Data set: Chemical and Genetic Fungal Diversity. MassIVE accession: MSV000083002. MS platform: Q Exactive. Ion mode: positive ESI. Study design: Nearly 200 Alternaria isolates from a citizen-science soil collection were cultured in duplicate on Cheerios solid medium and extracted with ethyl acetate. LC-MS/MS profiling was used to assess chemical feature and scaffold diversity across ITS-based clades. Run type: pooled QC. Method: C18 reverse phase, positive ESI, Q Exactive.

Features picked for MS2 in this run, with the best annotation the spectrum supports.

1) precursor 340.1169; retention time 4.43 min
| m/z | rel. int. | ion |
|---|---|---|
| 81.0698 | 9 | C6H9+ |
| 120.0443 | 100 | C7H6NO+ |
| 138.0548 | 93 | C7H8NO2+ |
| 154.0860 | 16 | C8H12NO2+ (C11H6O3 lost) |
| 175.0751 | 22 | C11H11O2+ (C8H7NO3 lost) |
| 198.1124 | 19 |  |
| 203.0701 | 35 | C12H11O3+ (C7H7NO2 lost) |
| 226.1070 | 23 |  |
| 259.0599 | 14 | C14H11O5+ (C5H7N lost) |
| 321.1804 | 15 |  |
What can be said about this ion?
C19H18NO5+; most likely C19H17NO5 as [M+H]+. No structure assigned. (p = 0.94)

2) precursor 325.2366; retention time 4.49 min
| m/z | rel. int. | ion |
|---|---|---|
| 81.0698 | 100 | C6H9+ |
| 93.0698 | 65 | C7H9+ |
| 95.0854 | 88 | C7H11+ |
| 99.0803 | 49 | C6H11O+ |
| 105.0698 | 54 | C8H9+ |
| 107.0854 | 53 | C8H11+ |
| 119.0853 | 56 | C9H11+ |
| 121.1010 | 77 | C9H13+ |
| 133.1010 | 71 | C10H13+ (C9H20O4 lost) |
| 147.1166 | 56 | C11H15+ (C8H18O4 lost) |
Which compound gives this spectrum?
Level 3: related to the [M+H]+ ion of Dihydrotestosterone, CC12CCC3C(CCC4CC(=O)CCC43C)C1CCC2O, with +H2O2 (+34.0055 Da). So [M+H]+ of C19H32O4. The formula is firmer than the structure.

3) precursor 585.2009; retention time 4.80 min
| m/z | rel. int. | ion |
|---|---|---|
| 177.0882 | 18 | C7H9N6+ |
| 195.0987 | 16 |  |
| 207.0986 | 18 |  |
| 310.0644 | 19 |  |
| 356.0698 | 53 |  |
| 388.0962 | 73 |  |
| 406.0940 | 36 |  |
| 419.1750 | 48 |  |
| 431.1382 | 63 |  |
| 585.2006 | 100 | precursor |
What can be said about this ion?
Level 4: C26H26F2N8O6 | [M+H]+.

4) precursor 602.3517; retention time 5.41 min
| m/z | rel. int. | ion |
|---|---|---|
| 100.1119 | 1 | C6H14N+ |
| 194.1173 | 2 | C11H16NO2+ |
| 283.0594 | 5 |  |
| 301.0700 | 15 |  |
| 301.1876 | 1 |  |
| 346.2092 | 3 |  |
| 360.2251 | 2 | C18H31N3NaO3+ |
| 405.1589 | 2 |  |
| 574.3566 | 3 | C28H49N5NaO6+ (CO lost) |
| 602.3510 | 100 | precursor |
Annotation?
C29H49N5NaO7+; most likely C29H49N5O7 as [M+Na]+. No structure assigned. Class: Peptidomimetics. (p = 0.99)

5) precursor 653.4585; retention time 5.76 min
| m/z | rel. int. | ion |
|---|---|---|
| 58.0653 | 19 | C3H8N+ |
| 100.1119 | 19 | C6H14N+ |
| 114.0548 | 50 | C5H8NO2+ |
| 157.0969 | 33 | C7H13N2O2+ |
| 194.1174 | 92 | C11H16NO2+ |
| 213.1595 | 16 | C11H21N2O2+ |
| 453.3064 | 90 | C23H41N4O5+ |
| 481.3012 | 78 | C24H41N4O6+ (C9H20N2O lost) |
| 608.4010 | 100 | C31H54N5O7+ (C2H7N lost) |
| 609.4034 | 16 |  |
Annotation?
Ion formula probably C33H61N6O7+. (p = 0.55)
